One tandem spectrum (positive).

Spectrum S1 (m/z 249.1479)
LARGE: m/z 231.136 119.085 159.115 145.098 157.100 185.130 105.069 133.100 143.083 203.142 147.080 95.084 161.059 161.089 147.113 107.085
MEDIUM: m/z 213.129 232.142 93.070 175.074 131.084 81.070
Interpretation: Fragments: 231.136 C15H19O2+, 159.115 C12H15+, 157.100 C12H13+, 119.085 C9H11+. C15H21O3+; most likely C15H20O3 as [M+H]+. No structure assigned. Eluted at 793 s.
Ranked candidates for C15H20O3 [M+H]+: Atractylenolide III, C=C1CCCC2(C)CC3(O)OC(=O)C(C)=C3CC12 48%; CC1=CCC2=C(C)C(=O)OC2(O)CC=C(C)CC1 5%; something else 47%

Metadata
Organism: Sarcandra hainanensis
Instrument: 6520B Q-TOF LC/MS
Preparation in this study: Plant extract analysed by UPLC-MS/MS on an Agilent 6520B Q-TOF in positive mode, with separate acquisitions for precursor ranges 200-400, 400-600 and 600-1000.
Study design: UPLC-MS/MS profiling of a Sarcandra hainanensis plant extract to discover lindenane sesquiterpenoids. Runs differ only by the precursor m/z range acquired; there is no comparison between experimental groups.
Material: plant extract
Data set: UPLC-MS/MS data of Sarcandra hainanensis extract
